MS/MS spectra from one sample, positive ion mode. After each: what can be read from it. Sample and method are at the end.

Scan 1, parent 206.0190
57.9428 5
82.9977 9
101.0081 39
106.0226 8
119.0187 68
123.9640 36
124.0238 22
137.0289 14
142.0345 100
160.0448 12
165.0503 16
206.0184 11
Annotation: No confident match or formula. Retention time: 1.3 min.

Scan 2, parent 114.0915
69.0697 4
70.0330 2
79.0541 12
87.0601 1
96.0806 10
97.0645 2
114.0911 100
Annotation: Composition C6H12NO+; not identified further. Retention time: 1.3 min.
Peak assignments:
- 69.0697 = C5H9+ loss of CH3NO
- 79.0541 = C6H7+ loss of H2O + NH3
- 96.0806 = C6H10N+ loss of H2O
- 97.0645 = C6H9O+ loss of NH3
- 114.0911 = precursor

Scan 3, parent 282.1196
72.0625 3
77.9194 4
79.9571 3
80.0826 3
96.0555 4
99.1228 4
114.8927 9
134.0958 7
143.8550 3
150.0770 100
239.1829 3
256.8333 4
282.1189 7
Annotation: Composition C11H16N5O4+; not identified further. Class: Purine nucleosides. Retention time: 1.4 min.
Peak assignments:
- 96.0555 = C4H6N3+
- 134.0958 = C9H12N+
- 150.0770 = C6H8N5+
- 282.1189 = precursor

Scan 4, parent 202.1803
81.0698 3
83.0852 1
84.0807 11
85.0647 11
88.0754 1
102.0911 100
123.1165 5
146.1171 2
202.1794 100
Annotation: 4-Hydroxy-1-(2-hydroxyethyl)-2,2,6,6-tetramethylpiperidine, C11H23NO2, [M+H]+, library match (level 2). SMILES CC1(C)CC(O)CC(C)(C)N1CCO. Retention time: 1.4 min.
Peak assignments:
- 81.0698 = C6H9+
- 83.0852 = C6H11+
- 84.0807 = C5H10N+ tetrahydropyridinium (piperidine type)
- 85.0647 = C5H9O+
- 88.0754 = C4H10NO+
- 102.0911 = C5H12NO+
- 123.1165 = C9H15+ loss of C2H9NO2
- 146.1171 = C7H16NO2+ loss of C4H8
- 202.1794 = precursor

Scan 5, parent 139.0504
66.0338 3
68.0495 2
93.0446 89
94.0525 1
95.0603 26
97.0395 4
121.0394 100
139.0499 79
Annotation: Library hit: Urocanic acid; C6H6N2O2; [M+H]+; O=C(O)C=Cc1c[nH]cn1. Compound class: Organoheterocyclic compounds / Azoles. Retention time: 1.4 min.
Peak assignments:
- 66.0338 = C4H4N+ loss of C2H3NO2
- 68.0495 = C4H6N+ loss of C2HNO2
- 93.0446 = C5H5N2+ loss of CH2O2
- 95.0603 = C5H7N2+ loss of CO2
- 97.0395 = C4H5N2O+ loss of C2H2O
- 121.0394 = C6H5N2O+ loss of H2O
- 139.0499 = precursor

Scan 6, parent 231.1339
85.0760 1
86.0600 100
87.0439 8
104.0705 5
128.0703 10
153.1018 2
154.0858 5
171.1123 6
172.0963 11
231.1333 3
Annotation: Composition C10H19N2O4+; not identified further. Class: Carboxylic acids and derivatives. Retention time: 1.5 min.
Peak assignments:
- 86.0600 = C4H8NO+
- 87.0439 = C4H7O2+
- 104.0705 = C4H10NO2+
- 128.0703 = C6H10NO2+
- 154.0858 = C8H12NO2+ loss of C2H7NO2
- 171.1123 = C8H15N2O2+ loss of C2H4O2
- 172.0963 = C8H14NO3+ loss of C2H5NO
- 231.1333 = precursor

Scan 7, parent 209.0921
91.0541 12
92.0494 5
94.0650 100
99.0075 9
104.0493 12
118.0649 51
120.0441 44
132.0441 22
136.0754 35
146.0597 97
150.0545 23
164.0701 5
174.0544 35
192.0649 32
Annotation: C10H12N2O3, seen as [M+H]+. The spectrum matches Kynurenine, Nc1ccccc1C(=O)CC(N)C(=O)O (MSI level 2). (Organooxygen compounds). Retention time: 1.5 min.
Peak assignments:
- 91.0541 = C7H7+
- 92.0494 = C6H6N+ (piece *c1ccccc1N)
- 94.0650 = C6H8N+ (piece *c1ccccc1N)
- 99.0075 = C4H3O3+
- 104.0493 = C7H6N+
- 118.0649 = C8H8N+ loss of C2H5NO3
- 120.0441 = C7H6NO+ (piece *C(=O)c1ccccc1N)
- 132.0441 = C8H6NO+ loss of C2H7NO2
- 136.0754 = C8H10NO+ (piece *CC(=O)c1ccccc1N)
- 146.0597 = C9H8NO+ loss of CH5NO2
- 150.0545 = C8H8NO2+ loss of C2H5NO
- 164.0701 = C9H10NO2+ loss of CH3NO
- 174.0544 = C10H8NO2+ loss of H2O + NH3
- 192.0649 = C10H10NO3+ loss of NH3

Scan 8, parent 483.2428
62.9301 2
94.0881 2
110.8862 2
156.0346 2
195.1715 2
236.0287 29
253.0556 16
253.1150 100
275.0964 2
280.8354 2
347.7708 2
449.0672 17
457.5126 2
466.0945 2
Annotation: Ion C20H36N4NaO8+, likely [2M+Na]+ of C10H18N2O4; structure open. Class: Carboxylic acids and derivatives. This ion alone may not settle the call. Retention time: 1.5 min.
Peak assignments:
- 236.0287 = C7H7N3NaO5+
- 253.0556 = C9H12NNaO6+•
- 253.1150 = C7H17N4O6+

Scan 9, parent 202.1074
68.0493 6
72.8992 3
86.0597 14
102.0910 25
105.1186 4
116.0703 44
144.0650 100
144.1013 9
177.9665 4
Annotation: Composition C9H16NO4+; not identified further. Class: Carboxylic acids and derivatives. Retention time: 1.5 min.
Peak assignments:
- 68.0493 = C4H6N+
- 86.0597 = C4H8NO+
- 102.0910 = C5H12NO+
- 116.0703 = C5H10NO2+ loss of C4H6O2
- 144.0650 = C6H10NO3+ loss of C3H6O
- 144.1013 = C7H14NO2+ loss of C2H2O2

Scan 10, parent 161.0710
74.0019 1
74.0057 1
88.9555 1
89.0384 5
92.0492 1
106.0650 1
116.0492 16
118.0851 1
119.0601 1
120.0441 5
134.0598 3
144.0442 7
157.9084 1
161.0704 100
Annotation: Composition C9H9N2O+; not identified further. Class: Quinolines and derivatives. Retention time: 1.5 min.
Peak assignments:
- 89.0384 = C7H5+ loss of C2H4N2O
- 92.0492 = C6H6N+ loss of C3H3NO
- 106.0650 = C7H8N+ loss of C2HNO
- 116.0492 = C8H6N+ loss of CH3NO
- 119.0601 = C7H7N2+ loss of C2H2O
- 120.0441 = C7H6NO+ loss of C2H3N
- 134.0598 = C8H8NO+ loss of HCN
- 144.0442 = C9H6NO+ loss of NH3
- 161.0704 = precursor

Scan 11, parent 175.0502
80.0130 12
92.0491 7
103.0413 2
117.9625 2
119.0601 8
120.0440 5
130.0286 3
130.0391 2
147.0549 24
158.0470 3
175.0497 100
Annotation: Ion C9H7N2O2+, likely [M+H]+ of C9H6N2O2; structure open. Retention time: 1.6 min.
Peak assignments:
- 80.0130 = C4H2NO+ loss of C5H5NO
- 92.0491 = C6H6N+ loss of C3HNO2
- 119.0601 = C7H7N2+ loss of C2O2
- 120.0440 = C7H6NO+ loss of C2HNO
- 147.0549 = C8H7N2O+ loss of CO
- 158.0470 = C9H6N2O+•
- 175.0497 = precursor
Chance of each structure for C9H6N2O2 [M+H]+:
- Toluene diisocyanate, Cc1ccc(N=C=O)cc1N=C=O 0.27
- 5-[(E)-(5-oxopyrrol-2-ylidene)methyl]pyrrol-2-one, O=C1C=CC(C=C2C=CC(=O)N2)=N1 0.04
- 6-methylquinoxaline-5,8-dione, CC1=CC(=O)c2nccnc2C1=O 0.03
- other 0.66

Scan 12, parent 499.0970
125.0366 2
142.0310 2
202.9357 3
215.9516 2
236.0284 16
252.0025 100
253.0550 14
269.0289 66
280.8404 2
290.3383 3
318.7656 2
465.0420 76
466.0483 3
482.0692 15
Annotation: Unassigned. Retention time: 1.6 min.

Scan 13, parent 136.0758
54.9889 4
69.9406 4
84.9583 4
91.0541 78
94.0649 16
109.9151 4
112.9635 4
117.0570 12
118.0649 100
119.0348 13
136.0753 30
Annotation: Composition C8H10NO+; not identified further. Class: Organooxygen compounds. Possibly formed in the source. Retention time: 1.7 min.
Peak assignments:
- 91.0541 = C7H7+ loss of CH3NO
- 94.0649 = C6H8N+ loss of C2H2O
- 117.0570 = C8H7N+•
- 118.0649 = C8H8N+ loss of H2O
- 136.0753 = precursor

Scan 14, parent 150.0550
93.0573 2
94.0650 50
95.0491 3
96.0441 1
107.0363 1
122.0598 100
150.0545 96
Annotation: Composition C8H8NO2+; not identified further. Class: Pyridines and derivatives. Possibly formed in the source. Retention time: 1.7 min.
Peak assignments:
- 94.0650 = C6H8N+ loss of C2O2
- 122.0598 = C7H8NO+ loss of CO
- 150.0545 = precursor

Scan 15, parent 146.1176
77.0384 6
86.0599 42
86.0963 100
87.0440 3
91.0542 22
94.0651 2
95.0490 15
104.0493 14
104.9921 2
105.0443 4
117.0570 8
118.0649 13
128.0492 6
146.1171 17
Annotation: Composition C7H16NO2+; not identified further. Class: Carboxylic acids and derivatives. Retention time: 1.8 min.
Peak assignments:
- 77.0384 = C6H5+ loss of CH11NO2
- 86.0599 = C4H8NO+ loss of C3H8O
- 86.0963 = C5H12N+ loss of C2H4O2
- 146.1171 = precursor

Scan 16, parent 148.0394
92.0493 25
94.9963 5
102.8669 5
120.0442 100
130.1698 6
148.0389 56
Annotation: Ion C8H6NO2+, likely [M+H]+ of C8H5NO2; structure open. Retention time: 2.0 min.
Peak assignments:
- 92.0493 = C6H6N+ loss of C2O2
- 120.0442 = C7H6NO+ loss of CO
- 148.0389 = precursor
Chance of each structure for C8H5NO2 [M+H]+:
- Isatin, O=C1C(O)=Nc2ccccc21 0.43
- other 0.57

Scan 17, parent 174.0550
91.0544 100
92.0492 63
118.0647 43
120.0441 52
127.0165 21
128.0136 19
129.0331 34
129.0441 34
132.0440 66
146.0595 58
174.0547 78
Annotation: Composition C10H8NO2+; not identified further. Possibly formed in the source. Retention time: 2.0 min.
Peak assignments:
- 91.0544 = C7H7+ loss of C3HNO2
- 92.0492 = C6H6N+ loss of C4H2O2
- 118.0647 = C8H8N+ loss of C2O2
- 120.0441 = C7H6NO+ loss of C3H2O
- 129.0331 = C9H5O+ loss of CH3NO
- 132.0440 = C8H6NO+ loss of C2H2O
- 146.0595 = C9H8NO+ loss of CO
- 174.0547 = precursor

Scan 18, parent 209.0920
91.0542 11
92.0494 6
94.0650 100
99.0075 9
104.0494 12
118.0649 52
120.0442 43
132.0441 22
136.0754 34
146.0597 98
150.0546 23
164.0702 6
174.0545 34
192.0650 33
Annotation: [M+H]+, C10H12N2O3, Nc1ccccc1C(=O)CC(N)C(=O)O, Kynurenine [level 2]. Belongs to Organic oxygen compounds > Organooxygen compounds. Retention time: 2.0 min.
Peak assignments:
- 91.0542 = C7H7+
- 92.0494 = C6H6N+ (piece *c1ccccc1N)
- 94.0650 = C6H8N+ (piece *c1ccccc1N)
- 99.0075 = C4H3O3+
- 104.0494 = C7H6N+
- 118.0649 = C8H8N+ loss of C2H5NO3
- 120.0442 = C7H6NO+ (piece *C(=O)c1ccccc1N)
- 132.0441 = C8H6NO+ loss of C2H7NO2
- 136.0754 = C8H10NO+ (piece *CC(=O)c1ccccc1N)
- 146.0597 = C9H8NO+ loss of CH5NO2
- 150.0546 = C8H8NO2+ loss of C2H5NO
- 164.0702 = C9H10NO2+ loss of CH3NO
- 174.0545 = C10H8NO2+ loss of H2O + NH3
- 192.0650 = C10H10NO3+ loss of NH3

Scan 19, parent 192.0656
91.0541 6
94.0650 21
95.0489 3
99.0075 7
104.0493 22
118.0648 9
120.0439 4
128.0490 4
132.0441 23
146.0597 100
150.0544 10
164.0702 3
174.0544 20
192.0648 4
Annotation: Composition C10H10NO3+; not identified further. May be an in-source fragment of scan 18. Retention time: 2.0 min.
Peak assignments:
- 91.0541 = C7H7+
- 94.0650 = C6H8N+ loss of C4H2O3
- 99.0075 = C4H3O3+ loss of C6H7N
- 104.0493 = C7H6N+ loss of C3H4O3
- 118.0648 = C8H8N+ loss of C2H2O3
- 120.0439 = C7H6NO+ loss of C3H4O2
- 128.0490 = C9H6N+ loss of CH2O2 + H2O
- 132.0441 = C8H6NO+ loss of C2H4O2
- 146.0597 = C9H8NO+ loss of CH2O2
- 150.0544 = C8H8NO2+ loss of C2H2O
- 174.0544 = C10H8NO2+ loss of H2O
- 192.0648 = precursor

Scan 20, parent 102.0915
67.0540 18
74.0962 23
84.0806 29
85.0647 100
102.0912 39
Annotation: Composition C5H12NO+; not identified further. Retention time: 2.1 min.
Peak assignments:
- 67.0540 = C5H7+ loss of H2O + NH3
- 74.0962 = C4H12N+ loss of CO
- 84.0806 = C5H10N+ loss of H2O
- 85.0647 = C5H9O+ loss of NH3
- 102.0912 = precursor

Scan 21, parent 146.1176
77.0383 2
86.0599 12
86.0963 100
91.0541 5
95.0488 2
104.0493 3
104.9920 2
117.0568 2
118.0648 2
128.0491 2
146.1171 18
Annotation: Composition C7H16NO2+; not identified further. Class: Carboxylic acids and derivatives. Retention time: 2.2 min.
Peak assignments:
- 86.0599 = C4H8NO+ loss of C3H8O
- 86.0963 = C5H12N+ loss of C2H4O2
- 146.1171 = precursor

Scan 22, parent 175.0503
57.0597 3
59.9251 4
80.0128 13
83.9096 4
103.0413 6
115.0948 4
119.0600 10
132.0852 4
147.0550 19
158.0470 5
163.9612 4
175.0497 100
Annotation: Ion C9H7N2O2+, likely [M+H]+ of C9H6N2O2; structure open. Retention time: 2.2 min.
Peak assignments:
- 80.0128 = C4H2NO+ loss of C5H5NO
- 103.0413 = C7H5N+•
- 119.0600 = C7H7N2+ loss of C2O2
- 147.0550 = C8H7N2O+ loss of CO
- 158.0470 = C9H6N2O+•
- 175.0497 = precursor
Chance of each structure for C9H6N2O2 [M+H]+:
- 8-aminoquinoline-5,6-dione, NC1=CC(=O)C(=O)c2cccnc21 0.11
- 2H-indazole-3,7-dicarbaldehyde, O=Cc1[nH]nc2c(C=O)cccc12 0.05
- other 0.84

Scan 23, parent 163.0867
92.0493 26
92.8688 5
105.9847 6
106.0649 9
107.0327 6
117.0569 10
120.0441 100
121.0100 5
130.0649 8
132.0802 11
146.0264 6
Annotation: Ion C9H11N2O+, likely [M+H]+ of C9H10N2O; structure open. Retention time: 2.6 min.
Peak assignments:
- 92.0493 = C6H6N+ loss of C3H5NO
- 106.0649 = C7H8N+ loss of C2H3NO
- 120.0441 = C7H6NO+ loss of C2H5N

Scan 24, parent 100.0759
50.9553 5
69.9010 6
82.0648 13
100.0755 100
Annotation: Composition C5H10NO+; not identified further. Retention time: 3.2 min.
Peak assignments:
- 82.0648 = C5H8N+ loss of H2O
- 100.0755 = precursor
Chance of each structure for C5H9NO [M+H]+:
- 2,3-dihydro-1H-pyrrol-5-ylmethanol, OCC1=CCCN1 0.10
- other 0.90

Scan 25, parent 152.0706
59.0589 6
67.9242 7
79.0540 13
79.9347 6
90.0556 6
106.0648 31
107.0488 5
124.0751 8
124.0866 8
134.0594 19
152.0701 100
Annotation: Ion C8H10NO2+, likely [M+H]+ of C8H9NO2; structure open. Retention time: 3.3 min.
Peak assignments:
- 79.0540 = C6H7+ loss of C2H3NO2
- 106.0648 = C7H8N+ loss of CH2O2
- 107.0488 = C7H7O+ loss of CH3NO
- 124.0751 = C7H10NO+ loss of CO
- 134.0594 = C8H8NO+ loss of H2O
- 152.0701 = precursor
Chance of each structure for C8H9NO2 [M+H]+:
- 2-Amino-3-methylbenzoic acid, Cc1cccc(C(=O)O)c1N 0.32
- Indoline-5,6-diol, Oc1cc2c(cc1O)NCC2 0.04
- N-Methylanthranilic Acid, CNc1ccccc1C(=O)O 0.04
- other 0.60

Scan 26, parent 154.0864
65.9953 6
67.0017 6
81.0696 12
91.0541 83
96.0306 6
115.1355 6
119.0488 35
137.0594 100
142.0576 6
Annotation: Composition C8H12NO2+; not identified further. Class: Phenols. Retention time: 3.4 min.
Peak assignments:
- 81.0696 = C6H9+ loss of C2H3NO2
- 91.0541 = C7H7+ loss of CH5NO2
- 119.0488 = C8H7O+ loss of H2O + NH3
- 137.0594 = C8H9O2+ loss of NH3

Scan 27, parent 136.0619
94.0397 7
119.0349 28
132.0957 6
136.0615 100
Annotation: Composition C5H6N5+; not identified further. Class: Imidazopyrimidines. Retention time: 3.7 min.
Peak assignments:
- 94.0397 = C4H4N3+ loss of CH2N2
- 119.0349 = C5H3N4+ loss of NH3
- 136.0615 = precursor

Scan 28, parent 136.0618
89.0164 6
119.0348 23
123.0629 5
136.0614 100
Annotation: Composition C5H6N5+; not identified further. Retention time: 4.2 min.
Peak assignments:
- 119.0348 = C5H3N4+ loss of NH3
- 136.0614 = precursor

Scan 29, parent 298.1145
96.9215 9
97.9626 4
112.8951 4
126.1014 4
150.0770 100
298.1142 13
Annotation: Composition C11H16N5O5+; not identified further. Class: Purine nucleosides. Retention time: 4.6 min.

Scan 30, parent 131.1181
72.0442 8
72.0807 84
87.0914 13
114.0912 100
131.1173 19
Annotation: C6H14N2O, seen as [M+H]+; assigned to N-acetylputrescine, CC(=O)NCCCCN. Class: Carboximidic acids and derivatives. Retention time: 5.1 min.
Peak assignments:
- 72.0442 = C3H6NO+ loss of C3H9N
- 72.0807 = C4H10N+ (piece *CCCCN)
- 87.0914 = C4H11N2+ loss of C2H4O
- 114.0912 = C6H12NO+ loss of NH3
- 131.1173 = precursor
Chance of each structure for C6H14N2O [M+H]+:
- N-acetylputrescine, CC(=O)NCCCCN 1.00
- other 0.00

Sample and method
Mass spectrometer: Thermo Fusion
Sample metadata: run type: standard; material: metabolite standards; method: positive ion mode
Study: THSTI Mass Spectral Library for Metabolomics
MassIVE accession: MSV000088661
